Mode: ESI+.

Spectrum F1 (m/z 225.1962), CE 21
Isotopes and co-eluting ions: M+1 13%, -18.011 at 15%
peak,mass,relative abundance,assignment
1,88.1122,1,C5H14N+ (C8H11NO lost)
2,100.1120,6,C6H14N+ (piece *NC1CCCCC1)
3,102.1277,7,C6H16N+ (C7H9NO lost)
4,207.1852,1,C13H23N2+ (H2O lost)
5,225.1961,100,precursor
Interpretation: Best structure, with high confidence: Dicyclohexylurea, O=C(NC1CCCCC1)NC1CCCCC1 (C13H24N2O, [M+H]+). Class: Organic carbonic acids and derivatives. It comes off at 16.3 min.
Candidates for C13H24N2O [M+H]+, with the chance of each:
  Dicyclohexylurea, O=C(NC1CCCCC1)NC1CCCCC1 (92%)
  not listed (8%)

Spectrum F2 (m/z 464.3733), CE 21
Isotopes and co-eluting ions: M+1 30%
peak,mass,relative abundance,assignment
1,57.0699,2,
2,74.0964,100,C4H12N+
3,149.0234,2,
4,159.8197,1,
5,391.2845,1,
6,464.3728,8,precursor
Interpretation: Tentative composition C28H50NO4+. It comes off at 16.2 min.

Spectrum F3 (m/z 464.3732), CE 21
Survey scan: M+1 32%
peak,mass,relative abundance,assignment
1,57.0700,3,
2,74.0964,100,C4H12N+
3,129.9759,1,
4,149.0235,2,
5,391.2847,2,
6,464.3727,9,precursor
Interpretation: Tentative composition C28H50NO4+. It comes off at 16.0 min.

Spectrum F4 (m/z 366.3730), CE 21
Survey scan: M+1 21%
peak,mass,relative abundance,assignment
1,82.0576,1,
2,152.8180,1,
3,284.2945,8,C18H38NO+ (C6H10 lost)
4,366.3730,100,precursor
Interpretation: Ion formula C24H48NO+; adduct and structure open. It comes off at 16.2 min.
Candidates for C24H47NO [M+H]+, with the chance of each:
  N-cyclohexyloctadecanamide, CCCCCCCCCCCCCCCCCC(=O)NC1CCCCC1 (14%)
  not listed (86%)

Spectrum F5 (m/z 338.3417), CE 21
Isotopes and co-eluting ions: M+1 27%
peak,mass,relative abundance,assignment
1,256.2632,8,C16H34NO+ (C6H10 lost)
2,303.3043,1,C22H39+ (H2O + NH3 lost)
3,321.3148,2,C22H41O+ (NH3 lost)
4,338.3417,100,precursor
Interpretation: Ion formula C22H44NO+; adduct and structure open. It comes off at 16.3 min.
Candidates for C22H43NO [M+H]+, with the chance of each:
  N-cyclohexylhexadecanamide, CCCCCCCCCCCCCCCC(=O)NC1CCCCC1 (12%)
  not listed (88%)

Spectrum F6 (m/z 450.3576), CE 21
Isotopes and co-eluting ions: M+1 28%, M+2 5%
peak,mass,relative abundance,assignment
1,60.0808,100,C3H10N+
2,71.0855,1,
3,110.0539,1,
4,149.0234,3,
5,167.0347,1,
6,372.2597,1,
7,391.2825,5,
8,450.3573,11,precursor
Interpretation: Ion formula C27H48NO4+; adduct and structure open. It comes off at 16.3 min.

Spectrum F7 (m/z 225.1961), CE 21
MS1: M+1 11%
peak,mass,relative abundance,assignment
1,53.9369,1,
2,61.0536,1,
3,88.1121,2,C5H14N+ (C8H11NO lost)
4,97.0147,1,
5,100.1120,7,C6H14N+ (piece *NC1CCCCC1)
6,102.1277,7,C6H16N+ (C7H9NO lost)
7,202.0686,1,
8,225.1961,100,precursor
Interpretation: Best structure, with high confidence: Dicyclohexylurea, O=C(NC1CCCCC1)NC1CCCCC1 (C13H24N2O, [M+H]+). Class: Organic carbonic acids and derivatives. It comes off at 16.0 min.
Candidates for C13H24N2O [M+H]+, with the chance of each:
  Dicyclohexylurea, O=C(NC1CCCCC1)NC1CCCCC1 (91%)
  not listed (9%)

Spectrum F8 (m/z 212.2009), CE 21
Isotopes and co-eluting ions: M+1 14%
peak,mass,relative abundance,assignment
1,70.0652,2,C4H8N+ (C9H18O lost)
2,72.0808,3,C4H10N+ (C9H16O lost)
3,78.9164,1,
4,84.0808,1,C5H10N+ (C8H16O lost)
5,86.0965,3,C5H12N+ (C8H14O lost)
6,100.1121,1,C6H14N+ (C7H12O lost)
7,112.1120,6,C7H14N+ (C6H12O lost)
8,140.0864,1,
9,140.1430,5,C9H18N+ (C4H8O lost)
10,152.1434,9,C10H18N+ (C3H8O lost)
11,154.1588,1,C10H20N+ (C3H6O lost)
12,170.1541,4,C10H20NO+ (C3H6 lost)
13,180.1750,1,C12H22N+ (CH4O lost)
14,212.2009,100,precursor
Interpretation: Ion formula C13H26NO+; adduct and structure open. It comes off at 16.0 min.

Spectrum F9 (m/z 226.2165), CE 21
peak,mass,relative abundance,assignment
1,72.0809,2,C4H10N+ (C10H18O lost)
2,86.0965,5,C5H12N+ (C9H16O lost)
3,100.1124,4,C6H14N+ (C8H14O lost)
4,102.1276,4,C6H16N+ (C8H12O lost)
5,103.1309,2,
6,126.1276,5,C8H16N+ (C6H12O lost)
7,154.1592,6,C10H20N+ (C4H8O lost)
8,166.1591,4,C11H20N+ (C3H8O lost)
9,184.1698,4,C11H22NO+ (C3H6 lost)
10,226.2166,100,precursor
Interpretation: Tentative composition C14H28NO+. It comes off at 16.2 min.

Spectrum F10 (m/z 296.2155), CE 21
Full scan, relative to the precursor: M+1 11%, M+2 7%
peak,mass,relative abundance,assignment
1,83.0857,1,
2,96.0817,1,
3,125.1073,22,C7H13N2+ (C9H17NS lost)
4,176.9322,1,
5,189.2034,1,
6,197.1108,1,
7,207.1856,45,C13H23N2+ (C3H7NS lost)
8,239.1581,1,
9,296.2155,100,precursor
Interpretation: Formula only (level 4): C16H29N3S, [M+H]+. It comes off at 16.0 min.

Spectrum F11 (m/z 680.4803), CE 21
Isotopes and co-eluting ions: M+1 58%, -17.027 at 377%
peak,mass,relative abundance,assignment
1,88.1121,68,
2,174.9525,20,
3,203.0857,100,C16H11+
4,303.9825,21,
5,310.8212,20,
6,350.7803,22,
7,435.5266,24,
8,663.4542,29,C42H64O4P+ (NH3 lost)
Interpretation: Ion formula C42H67NO4P+; adduct and structure open. Another ion of the same compound would help confirm this. It comes off at 16.3 min.

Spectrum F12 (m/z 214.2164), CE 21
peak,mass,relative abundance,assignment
1,91.0391,1,
2,98.0960,2,C6H12N+ (C7H16O lost)
3,126.1028,1,
4,141.0004,3,
5,154.1590,30,C10H20N+ (C3H8O lost)
6,158.0270,4,
7,214.2165,100,precursor
Interpretation: C13H28NO+; most likely C13H27NO as [M+H]+. No structure assigned. It comes off at 15.9 min.

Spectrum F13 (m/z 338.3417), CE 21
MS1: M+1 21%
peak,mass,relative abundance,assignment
1,98.1346,1,
2,256.2635,8,C16H34NO+ (C6H10 lost)
3,303.3040,1,C22H39+ (H2O + NH3 lost)
4,321.3149,1,C22H41O+ (NH3 lost)
5,338.3416,100,precursor
Interpretation: Ion formula C22H44NO+; adduct and structure open. It comes off at 16.1 min.
Candidates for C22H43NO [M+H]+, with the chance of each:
  N-cyclohexylhexadecanamide, CCCCCCCCCCCCCCCC(=O)NC1CCCCC1 (14%)
  not listed (86%)

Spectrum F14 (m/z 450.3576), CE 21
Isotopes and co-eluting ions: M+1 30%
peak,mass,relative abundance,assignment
1,57.9758,1,
2,60.0808,100,C3H10N+
3,149.0232,4,
4,167.0341,1,
5,216.2206,1,
6,258.7641,1,
7,391.2845,6,C24H39O4+ (C3H9N lost)
8,450.3571,14,precursor
Interpretation: Ion formula C27H48NO4+; adduct and structure open. It comes off at 16.1 min.

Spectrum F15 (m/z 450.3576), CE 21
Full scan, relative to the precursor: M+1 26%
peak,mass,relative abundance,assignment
1,60.0808,100,C3H10N+
2,71.0855,1,
3,149.0231,5,C8H5O3+
4,167.0342,1,
5,391.2847,6,C24H39O4+ (C3H9N lost)
6,450.3570,13,precursor
Interpretation: Ion formula C27H48NO4+; adduct and structure open. It comes off at 16.0 min.

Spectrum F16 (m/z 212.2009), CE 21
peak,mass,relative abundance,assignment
1,49.0705,1,
2,59.9428,1,
3,70.0651,2,C4H8N+ (C9H18O lost)
4,72.0808,3,C4H10N+ (C9H16O lost)
5,84.0808,1,C5H10N+ (C8H16O lost)
6,86.0965,3,C5H12N+ (C8H14O lost)
7,112.1119,5,C7H14N+ (C6H12O lost)
8,140.1431,4,C9H18N+ (C4H8O lost)
9,141.1268,1,C9H17O+ (C4H9N lost)
10,152.1433,9,C10H18N+ (C3H8O lost)
11,154.1588,1,C10H20N+ (C3H6O lost)
12,170.1539,2,C10H20NO+ (C3H6 lost)
13,202.0665,2,
14,202.0898,1,
15,212.2007,100,precursor
Interpretation: Ion formula C13H26NO+; adduct and structure open. It comes off at 16.3 min.

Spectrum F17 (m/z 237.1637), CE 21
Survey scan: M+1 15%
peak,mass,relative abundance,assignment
1,57.0538,2,
2,67.8863,2,
3,71.0015,2,
4,107.0855,2,
5,112.1280,1,
6,131.0854,44,C10H11+ (C8H10 lost)
7,222.1402,4,
8,237.1635,100,precursor
Interpretation: Ion formula C18H21+; adduct and structure open. It comes off at 16.4 min.

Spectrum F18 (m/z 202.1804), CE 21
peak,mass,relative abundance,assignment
1,112.1122,28,C7H14N+ (C4H10O2 lost)
2,170.1543,100,C10H20NO+ (CH4O lost)
3,184.1698,49,C11H22NO+ (H2O lost)
4,200.0620,18,
5,202.1804,54,precursor
Interpretation: C11H24NO2+; most likely C11H23NO2 as [M+H]+. No structure assigned. It comes off at 16.2 min.
Candidates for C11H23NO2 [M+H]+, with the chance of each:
  11-aminoundecanoicacid, NCCCCCCCCCCC(=O)O (11%)
  not listed (89%)

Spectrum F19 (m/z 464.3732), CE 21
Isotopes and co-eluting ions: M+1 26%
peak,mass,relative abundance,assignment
1,57.0699,2,
2,74.0964,100,C4H12N+
3,149.0236,1,
4,382.4377,1,
5,391.2846,2,
6,422.8745,1,
7,464.3731,8,precursor
Interpretation: Tentative composition C28H50NO4+. It comes off at 16.4 min.

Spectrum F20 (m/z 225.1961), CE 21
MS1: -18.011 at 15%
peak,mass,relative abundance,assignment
1,88.1122,1,C5H14N+ (C8H11NO lost)
2,100.1120,7,C6H14N+ (piece *NC1CCCCC1)
3,102.1277,6,C6H16N+ (C7H9NO lost)
4,130.8589,1,
5,143.1182,1,C7H15N2O+ (piece *NC(=O)NC1CCCCC1)
6,207.1854,1,C13H23N2+ (H2O lost)
7,225.1961,100,precursor
Interpretation: Best structure, with high confidence: Dicyclohexylurea, O=C(NC1CCCCC1)NC1CCCCC1 (C13H24N2O, [M+H]+). Class: Organic carbonic acids and derivatives. It comes off at 16.2 min.
Candidates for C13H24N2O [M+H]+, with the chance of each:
  Dicyclohexylurea, O=C(NC1CCCCC1)NC1CCCCC1 (92%)
  not listed (8%)

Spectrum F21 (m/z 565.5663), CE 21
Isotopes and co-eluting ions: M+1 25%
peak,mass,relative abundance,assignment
1,209.2518,2,
2,281.2950,16,C18H37N2+
3,282.2788,22,C18H36NO+
4,299.3055,20,C18H39N2O+
5,309.3262,11,C20H41N2+
6,310.3103,21,C20H40NO+
7,312.1490,2,
8,327.3366,17,C20H43N2O+
9,363.1943,2,
10,510.3372,2,
11,565.5663,100,precursor
Interpretation: Ion formula C36H73N2O2+; adduct and structure open. It comes off at 16.4 min.

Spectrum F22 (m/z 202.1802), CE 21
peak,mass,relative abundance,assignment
1,57.0014,12,
2,112.1121,24,C7H14N+ (C4H10O2 lost)
3,114.0053,12,
4,170.1538,100,C10H20NO+ (CH4O lost)
5,184.1700,63,C11H22NO+ (H2O lost)
6,200.0626,35,
7,202.1803,74,precursor
Interpretation: C11H24NO2+; most likely C11H23NO2 as [M+H]+. No structure assigned. It comes off at 16.3 min.
Candidates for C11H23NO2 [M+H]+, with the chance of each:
  11-aminoundecanoicacid, NCCCCCCCCCCC(=O)O (11%)
  not listed (89%)

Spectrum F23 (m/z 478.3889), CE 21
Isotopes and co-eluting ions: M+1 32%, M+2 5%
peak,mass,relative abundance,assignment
1,57.0432,4,
2,71.0855,6,C5H11+
3,88.1121,100,C5H14N+
4,93.9489,3,
5,110.0604,3,
6,204.0238,3,
7,478.3900,8,precursor
Interpretation: Tentative composition C29H52NO4+. Class: Steroids and steroid derivatives. It comes off at 15.9 min.

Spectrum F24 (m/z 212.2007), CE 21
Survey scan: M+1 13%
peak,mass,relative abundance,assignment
1,49.0726,1,
2,58.0030,1,
3,62.0922,1,
4,70.0652,2,C4H8N+ (C9H18O lost)
5,72.0808,4,C4H10N+ (C9H16O lost)
6,79.9319,1,
7,84.0808,1,C5H10N+ (C8H16O lost)
8,86.0965,3,C5H12N+ (C8H14O lost)
9,86.9405,1,
10,100.1121,2,C6H14N+ (C7H12O lost)
11,112.1121,5,C7H14N+ (C6H12O lost)
12,123.1169,1,C9H15+ (C4H11NO lost)
13,140.1435,6,C9H18N+ (C4H8O lost)
14,152.1433,8,C10H18N+ (C3H8O lost)
15,154.1590,1,C10H20N+ (C3H6O lost)
16,170.1540,3,C10H20NO+ (C3H6 lost)
17,212.2008,100,precursor
Interpretation: Ion formula C13H26NO+; adduct and structure open. It comes off at 16.2 min.

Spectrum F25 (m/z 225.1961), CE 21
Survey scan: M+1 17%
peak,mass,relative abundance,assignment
1,88.1122,1,C5H14N+ (C8H11NO lost)
2,100.1121,6,C6H14N+ (piece *NC1CCCCC1)
3,100.8864,1,
4,102.1276,6,C6H16N+ (C7H9NO lost)
5,113.9268,1,
6,143.1181,1,C7H15N2O+ (piece *NC(=O)NC1CCCCC1)
7,225.1961,100,precursor
Interpretation: Best structure, with high confidence: Dicyclohexylurea, O=C(NC1CCCCC1)NC1CCCCC1 (C13H24N2O, [M+H]+). Class: Organic carbonic acids and derivatives. It comes off at 15.9 min.
Candidates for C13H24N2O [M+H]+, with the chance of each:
  Dicyclohexylurea, O=C(NC1CCCCC1)NC1CCCCC1 (92%)
  not listed (8%)

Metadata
Sample origin: Homo sapiens; human cytomegalovirus
Acquired on: Thermo Orbitrap Exploris 240
Sample metadata: time: 72 hours post infection; treatment: HCMV infection with vehicle (water); strain: primary human foreskin fibroblasts (HFF); material: cultured primary fibroblast cells; method: positive mode, reversed phase C18; chromatography: Reversed phase; Phenomenex Kinetex C18 (100 x 2.1mm,2.6um)
Data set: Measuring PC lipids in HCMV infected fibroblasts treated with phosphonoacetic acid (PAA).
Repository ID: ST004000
